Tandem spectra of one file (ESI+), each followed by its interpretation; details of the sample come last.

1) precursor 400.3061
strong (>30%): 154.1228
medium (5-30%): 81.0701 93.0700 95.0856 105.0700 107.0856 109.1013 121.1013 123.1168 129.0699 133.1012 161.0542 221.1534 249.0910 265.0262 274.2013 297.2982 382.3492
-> Ion formula C22H42NO5+; adduct and structure open. Another ion of the same compound would help confirm this. Eluted at 616 s.
Peak assignments: m/z 81.0701 C6H9+ | m/z 93.0700 C7H9+ | m/z 95.0856 C7H11+ | m/z 105.0700 C8H9+ | m/z 107.0856 C8H11+ | m/z 109.1013 C8H13+ | m/z 121.1013 C9H13+ | m/z 123.1168 C9H15+ | m/z 129.0699 C10H9+ | m/z 133.1012 C10H13+ | m/z 154.1228 C9H16NO+ | m/z 274.2013 C14H28NO4+

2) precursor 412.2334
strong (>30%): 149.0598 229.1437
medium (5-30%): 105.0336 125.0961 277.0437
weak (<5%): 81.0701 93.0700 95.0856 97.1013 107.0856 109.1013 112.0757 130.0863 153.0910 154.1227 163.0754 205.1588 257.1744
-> Likely formula C21H30O7 ([M+NH4]+, ion C21H34NO7+). Class: Benzene and substituted derivatives. Eluted at 616 s.
Ranked candidates for C21H30O7 [M+NH4]+: O=C(O)CCCCCCCCC(=O)OCCOCCOC(=O)c1ccccc1 (in silico) (0.12) | none of these (0.88)
Peak assignments: m/z 93.0700 C7H9+ | m/z 97.1013 C7H13+ | m/z 105.0336 C7H5O+ | m/z 107.0856 C8H11+ | m/z 125.0961 C8H13O+ | m/z 149.0598 C9H9O2+ | m/z 154.1227 C9H16NO+ | m/z 163.0754 C10H11O2+ | m/z 229.1437 C12H21O4+

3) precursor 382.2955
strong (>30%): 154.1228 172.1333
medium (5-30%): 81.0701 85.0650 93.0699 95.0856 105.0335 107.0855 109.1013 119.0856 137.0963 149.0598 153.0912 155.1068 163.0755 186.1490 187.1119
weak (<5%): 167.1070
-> Ion formula C22H40NO4+; adduct and structure open. Eluted at 617 s.
Peak assignments: m/z 81.0701 C6H9+ | m/z 85.0650 C5H9O+ | m/z 93.0699 C7H9+ | m/z 95.0856 C7H11+ | m/z 105.0335 C7H5O+ | m/z 107.0855 C8H11+ | m/z 109.1013 C8H13+ | m/z 119.0856 C9H11+ | m/z 137.0963 C9H13O+ | m/z 149.0598 C9H9O2+ | m/z 153.0912 C9H13O2+ | m/z 154.1228 C9H16NO+ | m/z 155.1068 C9H15O2+ | m/z 163.0755 C10H11O2+ | m/z 167.1070 C10H15O2+ | m/z 172.1333 C9H18NO2+ | m/z 186.1490 C10H20NO2+ | m/z 187.1119 C13H15O+

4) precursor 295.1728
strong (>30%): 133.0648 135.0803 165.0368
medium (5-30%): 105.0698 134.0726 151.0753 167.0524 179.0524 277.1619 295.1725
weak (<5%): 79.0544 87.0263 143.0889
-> Best ion formula, uncertain: C17H27O2S+. Eluted at 618 s.
Peak assignments: m/z 105.0698 C8H9+ | m/z 133.0648 C9H9O+ | m/z 134.0726 C9H10O+• | m/z 135.0803 C9H11O+ | m/z 151.0753 C9H11O2+ | m/z 165.0368 C9H9OS+ | m/z 167.0524 C9H11OS+ | m/z 179.0524 C10H11OS+ | m/z 277.1619 C17H25OS+ (loss of H2O) | m/z 295.1725 precursor

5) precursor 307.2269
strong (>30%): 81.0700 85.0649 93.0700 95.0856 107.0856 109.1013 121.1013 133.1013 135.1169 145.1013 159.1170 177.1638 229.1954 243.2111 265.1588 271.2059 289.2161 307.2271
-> Ion formula C19H31O3+; adduct and structure open. Eluted at 615 s.
Peak assignments: m/z 81.0700 C6H9+ | m/z 85.0649 C5H9O+ | m/z 93.0700 C7H9+ | m/z 95.0856 C7H11+ | m/z 107.0856 C8H11+ | m/z 109.1013 C8H13+ | m/z 121.1013 C9H13+ | m/z 133.1013 C10H13+ | m/z 135.1169 C10H15+ | m/z 145.1013 C11H13+ | m/z 159.1170 C12H15+ | m/z 177.1638 C13H21+ | m/z 229.1954 C17H25+ (loss of C2H6O3) | m/z 243.2111 C18H27+ (loss of CH2O2 + H2O) | m/z 271.2059 C19H27O+ (loss of 2 H2O) | m/z 289.2161 C19H29O2+ (loss of H2O) | m/z 307.2271 precursor

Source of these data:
Source given for the study: environmental samples
Mass spectrometer: Q Exactive
Study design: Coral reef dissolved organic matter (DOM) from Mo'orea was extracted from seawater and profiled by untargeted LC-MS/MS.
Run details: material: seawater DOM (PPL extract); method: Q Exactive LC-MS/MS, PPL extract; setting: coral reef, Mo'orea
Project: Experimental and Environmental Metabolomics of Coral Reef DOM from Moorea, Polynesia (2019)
